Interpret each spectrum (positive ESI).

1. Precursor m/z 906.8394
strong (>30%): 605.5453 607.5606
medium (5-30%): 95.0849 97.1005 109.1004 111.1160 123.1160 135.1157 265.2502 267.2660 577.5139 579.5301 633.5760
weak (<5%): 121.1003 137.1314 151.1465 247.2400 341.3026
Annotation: Lipid: TG 54:1 (C57H108O6, [M+NH4]+). RT = 72.3 min.
Assigned peaks: 95.0849 C7H11+; 97.1005 C7H13+; 109.1004 C8H13+; 111.1160 C8H15+; 123.1160 C9H15+; 135.1157 C10H15+; 265.2502 C18H33O+; 267.2660 C18H35O+; 577.5139 C37H69O4+; 579.5301 C37H71O4+; 605.5453 C39H73O4+; 607.5606 C39H75O4+; 633.5760 C41H77O4+

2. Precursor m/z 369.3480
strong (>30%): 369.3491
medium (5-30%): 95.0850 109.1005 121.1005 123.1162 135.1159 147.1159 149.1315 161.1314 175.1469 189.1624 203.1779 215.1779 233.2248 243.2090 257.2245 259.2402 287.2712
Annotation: Ion formula C27H45+; adduct and structure open. Class: Steroids and steroid derivatives. RT = 71.3 min.
Assigned peaks: 95.0850 C7H11+; 109.1005 C8H13+; 121.1005 C9H13+; 123.1162 C9H15+; 135.1159 C10H15+; 147.1159 C11H15+; 149.1315 C11H17+; 161.1314 C12H17+; 175.1469 C13H19+ (loss of C14H26); 189.1624 C14H21+ (loss of C13H24); 203.1779 C15H23+ (loss of C12H22); 215.1779 C16H23+ (loss of C11H22); 233.2248 C17H29+ (loss of C10H16); 243.2090 C18H27+ (loss of C9H18); 257.2245 C19H29+ (loss of C8H16); 259.2402 C19H31+ (loss of C8H14); 287.2712 C21H35+ (loss of C6H10); 369.3491 C27H45+ (precursor)

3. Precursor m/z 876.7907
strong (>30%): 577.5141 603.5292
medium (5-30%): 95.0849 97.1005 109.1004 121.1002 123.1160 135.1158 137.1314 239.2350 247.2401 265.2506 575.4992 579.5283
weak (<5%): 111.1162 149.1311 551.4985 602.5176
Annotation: Lipid: TG 52:2 (C55H102O6, [M+NH4]+). RT = 72.8 min.
Assigned peaks: 95.0849 C7H11+; 97.1005 C7H13+; 109.1004 C8H13+; 111.1162 C8H15+; 121.1002 C9H13+; 123.1160 C9H15+; 135.1158 C10H15+; 137.1314 C10H17+; 149.1311 C11H17+; 239.2350 C16H31O+; 247.2401 C18H31+; 265.2506 C18H33O+; 551.4985 C35H67O4+; 575.4992 C37H67O4+; 577.5141 C37H69O4+; 603.5292 C39H71O4+

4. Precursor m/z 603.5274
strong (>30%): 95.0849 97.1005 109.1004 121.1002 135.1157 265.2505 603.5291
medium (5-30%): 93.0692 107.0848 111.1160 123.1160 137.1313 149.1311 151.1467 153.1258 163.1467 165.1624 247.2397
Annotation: Ion formula C39H71O4+; adduct and structure open. Class: Glycerolipids. RT = 71.8 min.
Assigned peaks: 93.0692 C7H9+; 95.0849 C7H11+; 97.1005 C7H13+; 107.0848 C8H11+; 109.1004 C8H13+; 111.1160 C8H15+; 121.1002 C9H13+; 123.1160 C9H15+; 135.1157 C10H15+; 137.1313 C10H17+; 149.1311 C11H17+; 151.1467 C11H19+; 153.1258 C10H17O+; 163.1467 C12H19+; 165.1624 C12H21+; 247.2397 C18H31+; 265.2505 C18H33O+; 603.5291 C39H71O4+ (precursor)

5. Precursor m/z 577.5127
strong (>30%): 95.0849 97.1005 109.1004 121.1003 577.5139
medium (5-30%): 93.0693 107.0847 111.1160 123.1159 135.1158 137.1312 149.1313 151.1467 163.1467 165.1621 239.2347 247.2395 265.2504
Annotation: Likely formula C37H70O5 ([M+H-H2O]+, ion C37H69O4+). RT = 71.8 min.
Assigned peaks: 93.0693 C7H9+; 95.0849 C7H11+; 97.1005 C7H13+; 107.0847 C8H11+; 109.1004 C8H13+; 111.1160 C8H15+; 121.1003 C9H13+; 123.1159 C9H15+; 135.1158 C10H15+; 137.1312 C10H17+; 149.1313 C11H17+; 151.1467 C11H19+; 163.1467 C12H19+; 165.1621 C12H21+; 239.2347 C16H31O+; 247.2395 C18H31+; 265.2504 C18H33O+; 577.5139 C37H69O4+ (precursor)

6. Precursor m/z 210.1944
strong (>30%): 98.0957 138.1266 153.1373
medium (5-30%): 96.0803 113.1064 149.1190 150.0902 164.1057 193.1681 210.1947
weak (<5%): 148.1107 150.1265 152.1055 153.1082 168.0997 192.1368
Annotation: Likely formula C12H23N3 ([M+H]+, ion C12H24N3+). RT = 74.3 min.
Assigned peaks: 96.0803 C6H10N+ (loss of C6H14N2); 98.0957 C6H12N+ (loss of C6H12N2); 113.1064 C6H13N2+ (loss of C6H11N); 138.1266 C9H16N+ (loss of C3H8N2); 153.1373 C9H17N2+ (loss of C3H7N); 193.1681 C12H21N2+ (loss of NH3); 210.1947 C12H24N3+ (precursor)

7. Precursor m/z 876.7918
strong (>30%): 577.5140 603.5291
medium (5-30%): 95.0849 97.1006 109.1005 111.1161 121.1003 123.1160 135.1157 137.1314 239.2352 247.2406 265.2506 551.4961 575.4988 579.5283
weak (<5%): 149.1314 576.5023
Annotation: triacylglycerol; TG 52:2; C55H102O6; [M+NH4]+. RT = 73.8 min.
Assigned peaks: 95.0849 C7H11+; 97.1006 C7H13+; 109.1005 C8H13+; 111.1161 C8H15+; 121.1003 C9H13+; 123.1160 C9H15+; 135.1157 C10H15+; 137.1314 C10H17+; 149.1314 C11H17+; 239.2352 C16H31O+; 247.2406 C18H31+; 265.2506 C18H33O+; 575.4988 C37H67O4+; 577.5140 C37H69O4+; 603.5291 C39H71O4+

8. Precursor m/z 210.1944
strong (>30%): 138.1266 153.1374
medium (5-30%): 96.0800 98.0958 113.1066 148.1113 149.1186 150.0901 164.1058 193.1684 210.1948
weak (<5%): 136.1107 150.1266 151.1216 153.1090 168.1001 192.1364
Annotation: Likely formula C12H23N3 ([M+H]+, ion C12H24N3+). RT = 73.3 min.
Assigned peaks: 96.0800 C6H10N+ (loss of C6H14N2); 98.0958 C6H12N+ (loss of C6H12N2); 113.1066 C6H13N2+ (loss of C6H11N); 138.1266 C9H16N+ (loss of C3H8N2); 153.1374 C9H17N2+ (loss of C3H7N); 193.1684 C12H21N2+ (loss of NH3); 210.1948 C12H24N3+ (precursor)

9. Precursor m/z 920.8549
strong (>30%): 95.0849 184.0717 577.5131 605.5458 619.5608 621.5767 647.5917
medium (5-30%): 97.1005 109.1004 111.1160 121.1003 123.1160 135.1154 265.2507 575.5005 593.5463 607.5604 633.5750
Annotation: Lipid: TG 55:1 (C58H110O6, [M+NH4]+). RT = 72.4 min.
Assigned peaks: 95.0849 C7H11+; 97.1005 C7H13+; 109.1004 C8H13+; 111.1160 C8H15+; 121.1003 C9H13+; 123.1160 C9H15+; 135.1154 C10H15+; 265.2507 C18H33O+; 577.5131 C37H69O4+; 593.5463 C38H73O4+; 605.5458 C39H73O4+; 607.5604 C39H75O4+; 619.5608 C40H75O4+; 621.5767 C40H77O4+; 633.5750 C41H77O4+; 647.5917 C42H79O4+

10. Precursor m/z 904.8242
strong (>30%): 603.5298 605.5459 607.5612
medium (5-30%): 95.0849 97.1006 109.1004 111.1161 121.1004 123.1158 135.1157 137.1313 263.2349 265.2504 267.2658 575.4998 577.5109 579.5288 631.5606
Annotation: Lipid: TG 54:2 (C57H106O6, [M+NH4]+). RT = 71.7 min.
Assigned peaks: 95.0849 C7H11+; 97.1006 C7H13+; 109.1004 C8H13+; 111.1161 C8H15+; 121.1004 C9H13+; 123.1158 C9H15+; 135.1157 C10H15+; 137.1313 C10H17+; 263.2349 C18H31O+; 265.2504 C18H33O+; 267.2658 C18H35O+; 575.4998 C37H67O4+; 579.5288 C37H71O4+; 603.5298 C39H71O4+; 605.5459 C39H73O4+; 607.5612 C39H75O4+; 631.5606 C41H75O4+

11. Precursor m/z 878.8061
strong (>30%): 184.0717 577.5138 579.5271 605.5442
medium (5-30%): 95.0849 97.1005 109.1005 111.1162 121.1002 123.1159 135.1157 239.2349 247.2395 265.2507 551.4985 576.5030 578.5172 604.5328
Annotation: Level 3: TG 52:1 | C55H104O6 | [M+NH4]+. RT = 74.4 min.
Assigned peaks: 95.0849 C7H11+; 97.1005 C7H13+; 109.1005 C8H13+; 111.1162 C8H15+; 121.1002 C9H13+; 123.1159 C9H15+; 135.1157 C10H15+; 239.2349 C16H31O+; 247.2395 C18H31+; 265.2507 C18H33O+; 551.4985 C35H67O4+; 577.5138 C37H69O4+; 605.5442 C39H73O4+

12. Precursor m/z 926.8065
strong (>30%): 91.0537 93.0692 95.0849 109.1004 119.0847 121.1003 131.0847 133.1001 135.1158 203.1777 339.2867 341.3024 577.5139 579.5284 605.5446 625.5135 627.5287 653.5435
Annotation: [M+NH4]+ of TG 56:5, C59H104O6 (rule-based lipid annotation). RT = 74.5 min.
Assigned peaks: 91.0537 C7H7+; 93.0692 C7H9+; 95.0849 C7H11+; 109.1004 C8H13+; 119.0847 C9H11+; 121.1003 C9H13+; 131.0847 C10H11+; 133.1001 C10H13+; 135.1158 C10H15+; 203.1777 C15H23+; 339.2867 C21H39O3+; 341.3024 C21H41O3+; 577.5139 C37H69O4+; 605.5446 C39H73O4+; 625.5135 C41H69O4+; 627.5287 C41H71O4+; 653.5435 C43H73O4+

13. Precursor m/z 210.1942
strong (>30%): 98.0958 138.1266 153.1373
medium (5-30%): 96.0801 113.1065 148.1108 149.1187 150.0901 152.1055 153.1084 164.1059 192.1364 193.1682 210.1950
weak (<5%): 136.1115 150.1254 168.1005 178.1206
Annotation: Likely formula C12H23N3 ([M+H]+, ion C12H24N3+). RT = 72.3 min.
Assigned peaks: 96.0801 C6H10N+ (loss of C6H14N2); 98.0958 C6H12N+ (loss of C6H12N2); 113.1065 C6H13N2+ (loss of C6H11N); 136.1115 C9H14N+ (loss of C3H10N2); 138.1266 C9H16N+ (loss of C3H8N2); 149.1187 C10H15N+•; 153.1373 C9H17N2+ (loss of C3H7N); 193.1682 C12H21N2+ (loss of NH3); 210.1950 C12H24N3+ (precursor)

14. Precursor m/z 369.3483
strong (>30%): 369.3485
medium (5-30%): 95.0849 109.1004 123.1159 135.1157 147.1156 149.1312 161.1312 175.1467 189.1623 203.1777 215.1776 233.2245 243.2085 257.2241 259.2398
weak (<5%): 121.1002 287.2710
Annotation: Ion formula C27H45+; adduct and structure open. RT = 74.3 min.
Assigned peaks: 95.0849 C7H11+; 109.1004 C8H13+; 121.1002 C9H13+; 123.1159 C9H15+; 135.1157 C10H15+; 147.1156 C11H15+; 149.1312 C11H17+; 161.1312 C12H17+; 175.1467 C13H19+ (loss of C14H26); 189.1623 C14H21+ (loss of C13H24); 203.1777 C15H23+ (loss of C12H22); 215.1776 C16H23+ (loss of C11H22); 233.2245 C17H29+ (loss of C10H16); 243.2085 C18H27+ (loss of C9H18); 257.2241 C19H29+ (loss of C8H16); 259.2398 C19H31+ (loss of C8H14); 287.2710 C21H35+ (loss of C6H10); 369.3485 C27H45+ (precursor)

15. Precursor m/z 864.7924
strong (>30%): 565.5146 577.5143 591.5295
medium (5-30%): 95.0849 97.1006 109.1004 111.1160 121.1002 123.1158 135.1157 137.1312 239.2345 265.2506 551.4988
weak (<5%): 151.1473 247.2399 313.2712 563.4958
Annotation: [M+NH4]+ of TG 51:1, C54H102O6 (rule-based lipid annotation). Only the total of carbons and double bonds is known. RT = 71.0 min.
Assigned peaks: 95.0849 C7H11+; 97.1006 C7H13+; 109.1004 C8H13+; 111.1160 C8H15+; 121.1002 C9H13+; 123.1158 C9H15+; 135.1157 C10H15+; 137.1312 C10H17+; 239.2345 C16H31O+; 265.2506 C18H33O+; 551.4988 C35H67O4+; 565.5146 C36H69O4+; 577.5143 C37H69O4+; 591.5295 C38H71O4+

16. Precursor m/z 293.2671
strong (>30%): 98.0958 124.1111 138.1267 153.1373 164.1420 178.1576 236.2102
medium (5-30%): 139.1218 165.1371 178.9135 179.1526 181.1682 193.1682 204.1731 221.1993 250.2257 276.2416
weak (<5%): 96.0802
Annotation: Likely formula C17H32N4 ([M+H]+, ion C17H33N4+). RT = 74.3 min.
Assigned peaks: 96.0802 C6H10N+ (loss of C11H23N3); 98.0958 C6H12N+ (loss of C11H21N3); 124.1111 C8H14N+ (loss of C9H19N3); 138.1267 C9H16N+ (loss of C8H17N3); 139.1218 C8H15N2+ (loss of C9H18N2); 153.1373 C9H17N2+ (loss of C8H16N2); 164.1420 C11H18N+ (loss of C6H15N3); 165.1371 C10H17N2+ (loss of C7H16N2); 178.1576 C12H20N+ (loss of C5H13N3); 179.1526 C11H19N2+ (loss of C6H14N2); 181.1682 C11H21N2+ (loss of C6H12N2); 193.1682 C12H21N2+ (loss of C5H12N2); 204.1731 C14H22N+ (loss of C3H11N3); 221.1993 C14H25N2+ (loss of C3H8N2); 236.2102 C14H26N3+ (loss of C3H7N); 250.2257 C15H28N3+ (loss of C2H5N); 276.2416 C17H30N3+ (loss of NH3)

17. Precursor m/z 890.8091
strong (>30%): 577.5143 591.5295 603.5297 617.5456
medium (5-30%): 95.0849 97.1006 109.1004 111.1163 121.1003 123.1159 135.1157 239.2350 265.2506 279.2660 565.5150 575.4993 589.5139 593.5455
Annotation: Level 3: TG 53:2 | C56H104O6 | [M+NH4]+. RT = 71.0 min.
Assigned peaks: 95.0849 C7H11+; 97.1006 C7H13+; 109.1004 C8H13+; 111.1163 C8H15+; 121.1003 C9H13+; 123.1159 C9H15+; 135.1157 C10H15+; 239.2350 C16H31O+; 265.2506 C18H33O+; 279.2660 C19H35O+; 565.5150 C36H69O4+; 575.4993 C37H67O4+; 577.5143 C37H69O4+; 589.5139 C38H69O4+; 591.5295 C38H71O4+; 593.5455 C38H73O4+; 603.5297 C39H71O4+; 617.5456 C40H73O4+

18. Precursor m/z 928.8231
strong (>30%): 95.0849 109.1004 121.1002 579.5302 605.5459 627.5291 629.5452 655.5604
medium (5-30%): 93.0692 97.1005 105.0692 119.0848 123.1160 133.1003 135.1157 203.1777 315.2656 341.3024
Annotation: Lipid: TG 56:4 (C59H106O6, [M+NH4]+). RT = 71.2 min.
Assigned peaks: 93.0692 C7H9+; 95.0849 C7H11+; 97.1005 C7H13+; 105.0692 C8H9+; 109.1004 C8H13+; 119.0848 C9H11+; 121.1002 C9H13+; 123.1160 C9H15+; 133.1003 C10H13+; 135.1157 C10H15+; 203.1777 C15H23+; 315.2656 C22H35O+; 341.3024 C21H41O3+; 579.5302 C37H71O4+; 605.5459 C39H73O4+; 627.5291 C41H71O4+; 629.5452 C41H73O4+; 655.5604 C43H75O4+

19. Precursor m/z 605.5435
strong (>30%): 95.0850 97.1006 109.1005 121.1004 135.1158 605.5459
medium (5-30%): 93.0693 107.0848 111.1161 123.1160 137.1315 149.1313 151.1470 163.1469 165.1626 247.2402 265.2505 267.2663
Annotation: Ion formula C39H73O4+; adduct and structure open. Class: Glycerolipids. RT = 71.5 min.
Assigned peaks: 93.0693 C7H9+; 95.0850 C7H11+; 97.1006 C7H13+; 107.0848 C8H11+; 109.1005 C8H13+; 111.1161 C8H15+; 121.1004 C9H13+; 123.1160 C9H15+; 135.1158 C10H15+; 137.1315 C10H17+; 149.1313 C11H17+; 151.1470 C11H19+; 163.1469 C12H19+; 165.1626 C12H21+; 247.2402 C18H31+; 265.2505 C18H33O+; 267.2663 C18H35O+; 605.5459 C39H73O4+ (precursor)

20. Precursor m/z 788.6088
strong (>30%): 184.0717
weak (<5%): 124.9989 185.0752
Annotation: Likely formula C44H86NO8P ([M+H]+, ion C44H87NO8P+). Class: Glycerophospholipids. RT = 74.2 min.
Assigned peaks: 184.0717 C5H15NO4P+

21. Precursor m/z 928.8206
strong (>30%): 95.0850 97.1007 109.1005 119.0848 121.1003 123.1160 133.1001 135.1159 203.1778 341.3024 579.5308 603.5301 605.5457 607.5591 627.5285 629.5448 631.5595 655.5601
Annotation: triacylglycerol; TG 56:4; C59H106O6; [M+NH4]+. RT = 73.0 min.
Assigned peaks: 95.0850 C7H11+; 97.1007 C7H13+; 109.1005 C8H13+; 119.0848 C9H11+; 121.1003 C9H13+; 123.1160 C9H15+; 133.1001 C10H13+; 135.1159 C10H15+; 203.1778 C15H23+; 341.3024 C21H41O3+; 579.5308 C37H71O4+; 603.5301 C39H71O4+; 605.5457 C39H73O4+; 627.5285 C41H71O4+; 629.5448 C41H73O4+; 631.5595 C41H75O4+; 655.5601 C43H75O4+

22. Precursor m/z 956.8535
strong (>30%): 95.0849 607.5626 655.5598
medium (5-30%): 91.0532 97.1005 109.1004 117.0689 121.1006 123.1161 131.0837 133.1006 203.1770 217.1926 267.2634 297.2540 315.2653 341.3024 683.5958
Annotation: [M+NH4]+ of TG 58:4, C61H110O6 (rule-based lipid annotation). Only the total of carbons and double bonds is known. RT = 71.9 min.
Assigned peaks: 91.0532 C7H7+; 95.0849 C7H11+; 97.1005 C7H13+; 109.1004 C8H13+; 117.0689 C9H9+; 121.1006 C9H13+; 123.1161 C9H15+; 131.0837 C10H11+; 133.1006 C10H13+; 203.1770 C15H23+; 217.1926 C16H25+; 315.2653 C22H35O+; 341.3024 C21H41O3+; 607.5626 C39H75O4+; 655.5598 C43H75O4+

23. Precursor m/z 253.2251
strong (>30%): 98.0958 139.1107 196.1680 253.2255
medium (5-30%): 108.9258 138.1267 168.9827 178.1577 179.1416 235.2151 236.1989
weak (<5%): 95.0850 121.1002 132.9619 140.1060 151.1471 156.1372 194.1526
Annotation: Ion formula C15H29N2O+; adduct and structure open. RT = 73.8 min.
Assigned peaks: 98.0958 C6H12N+ (loss of C9H17NO); 138.1267 C9H16N+ (loss of C6H13NO); 139.1107 C9H15O+ (loss of C6H14N2); 178.1577 C12H20N+ (loss of C3H9NO); 179.1416 C12H19O+ (loss of C3H10N2); 196.1680 C12H22NO+ (loss of C3H7N); 235.2151 C15H27N2+ (loss of H2O); 236.1989 C15H26NO+ (loss of NH3); 253.2255 C15H29N2O+ (precursor)

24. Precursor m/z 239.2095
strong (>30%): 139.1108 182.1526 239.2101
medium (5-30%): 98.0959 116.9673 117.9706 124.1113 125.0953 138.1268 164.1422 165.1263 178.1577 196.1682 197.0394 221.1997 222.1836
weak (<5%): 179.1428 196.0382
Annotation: Likely formula C14H26N2O ([M+H]+, ion C14H27N2O+). RT = 73.6 min.
Assigned peaks: 98.0959 C6H12N+ (loss of C8H15NO); 124.1113 C8H14N+ (loss of C6H13NO); 125.0953 C8H13O+ (loss of C6H14N2); 138.1268 C9H16N+ (loss of C5H11NO); 139.1108 C9H15O+ (loss of C5H12N2); 164.1422 C11H18N+ (loss of C3H9NO); 165.1263 C11H17O+ (loss of C3H10N2); 178.1577 C12H20N+ (loss of C2H7NO); 182.1526 C11H20NO+ (loss of C3H7N); 196.1682 C12H22NO+ (loss of C2H5N); 221.1997 C14H25N2+ (loss of H2O); 222.1836 C14H24NO+ (loss of NH3); 239.2101 C14H27N2O+ (precursor)

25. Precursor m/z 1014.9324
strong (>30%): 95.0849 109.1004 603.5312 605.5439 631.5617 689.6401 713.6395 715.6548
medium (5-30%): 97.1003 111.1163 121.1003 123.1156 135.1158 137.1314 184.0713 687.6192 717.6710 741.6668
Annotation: [M+NH4]+ of TG 62:3, C65H120O6 (rule-based lipid annotation). Only the total of carbons and double bonds is known. RT = 73.3 min.
Assigned peaks: 95.0849 C7H11+; 97.1003 C7H13+; 109.1004 C8H13+; 111.1163 C8H15+; 121.1003 C9H13+; 123.1156 C9H15+; 135.1158 C10H15+; 137.1314 C10H17+; 603.5312 C39H71O4+; 605.5439 C39H73O4+; 631.5617 C41H75O4+; 689.6401 C45H85O4+; 713.6395 C47H85O4+; 715.6548 C47H87O4+; 717.6710 C47H89O4+

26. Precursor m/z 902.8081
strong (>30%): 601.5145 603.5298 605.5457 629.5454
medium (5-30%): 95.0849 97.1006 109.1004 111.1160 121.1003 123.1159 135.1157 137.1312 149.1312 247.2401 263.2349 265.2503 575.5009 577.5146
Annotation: Lipid: TG 54:3 (C57H104O6, [M+NH4]+). RT = 71.0 min.
Assigned peaks: 95.0849 C7H11+; 97.1006 C7H13+; 109.1004 C8H13+; 111.1160 C8H15+; 121.1003 C9H13+; 123.1159 C9H15+; 135.1157 C10H15+; 137.1312 C10H17+; 149.1312 C11H17+; 247.2401 C18H31+; 263.2349 C18H31O+; 265.2503 C18H33O+; 575.5009 C37H67O4+; 577.5146 C37H69O4+; 601.5145 C39H69O4+; 603.5298 C39H71O4+; 605.5457 C39H73O4+; 629.5454 C41H73O4+

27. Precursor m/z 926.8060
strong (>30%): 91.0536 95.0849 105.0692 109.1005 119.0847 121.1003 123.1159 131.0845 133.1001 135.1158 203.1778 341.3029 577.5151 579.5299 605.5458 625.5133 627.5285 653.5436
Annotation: Lipid: TG 56:5 (C59H104O6, [M+NH4]+). RT = 73.4 min.
Assigned peaks: 91.0536 C7H7+; 95.0849 C7H11+; 105.0692 C8H9+; 109.1005 C8H13+; 119.0847 C9H11+; 121.1003 C9H13+; 123.1159 C9H15+; 131.0845 C10H11+; 133.1001 C10H13+; 135.1158 C10H15+; 203.1778 C15H23+; 341.3029 C21H41O3+; 577.5151 C37H69O4+; 579.5299 C37H71O4+; 605.5458 C39H73O4+; 625.5133 C41H69O4+; 627.5285 C41H71O4+; 653.5436 C43H73O4+

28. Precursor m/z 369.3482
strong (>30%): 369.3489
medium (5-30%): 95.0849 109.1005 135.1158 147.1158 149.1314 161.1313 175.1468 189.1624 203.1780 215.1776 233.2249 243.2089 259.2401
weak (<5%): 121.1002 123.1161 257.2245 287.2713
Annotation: Ion formula C27H45+; adduct and structure open. Class: Steroids and steroid derivatives. RT = 73.3 min.
Assigned peaks: 95.0849 C7H11+; 109.1005 C8H13+; 121.1002 C9H13+; 123.1161 C9H15+; 135.1158 C10H15+; 147.1158 C11H15+; 149.1314 C11H17+; 161.1313 C12H17+; 175.1468 C13H19+ (loss of C14H26); 189.1624 C14H21+ (loss of C13H24); 203.1780 C15H23+ (loss of C12H22); 215.1776 C16H23+ (loss of C11H22); 233.2249 C17H29+ (loss of C10H16); 243.2089 C18H27+ (loss of C9H18); 257.2245 C19H29+ (loss of C8H16); 259.2401 C19H31+ (loss of C8H14); 287.2713 C21H35+ (loss of C6H10); 369.3489 C27H45+ (precursor)

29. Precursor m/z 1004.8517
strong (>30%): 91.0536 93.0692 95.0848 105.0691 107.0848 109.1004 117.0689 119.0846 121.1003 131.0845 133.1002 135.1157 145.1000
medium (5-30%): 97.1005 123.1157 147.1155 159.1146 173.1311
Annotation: Likely formula C65H110O6 ([M+NH4]+, ion C65H114NO6+). Class: Glycerolipids. RT = 70.9 min.
Assigned peaks: 91.0536 C7H7+; 93.0692 C7H9+; 95.0848 C7H11+; 97.1005 C7H13+; 105.0691 C8H9+; 107.0848 C8H11+; 109.1004 C8H13+; 117.0689 C9H9+; 119.0846 C9H11+; 121.1003 C9H13+; 123.1157 C9H15+; 131.0845 C10H11+; 133.1002 C10H13+; 135.1157 C10H15+; 145.1000 C11H13+; 147.1155 C11H15+; 173.1311 C13H17+

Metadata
Organism or sample type: Mus musculus
Method: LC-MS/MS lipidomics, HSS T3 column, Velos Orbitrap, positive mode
Material: lung
Strain: C57BL/6J
Project: Lipidomics reveals dramatic lipid compositional changes in the maturing postnatal lung
MassIVE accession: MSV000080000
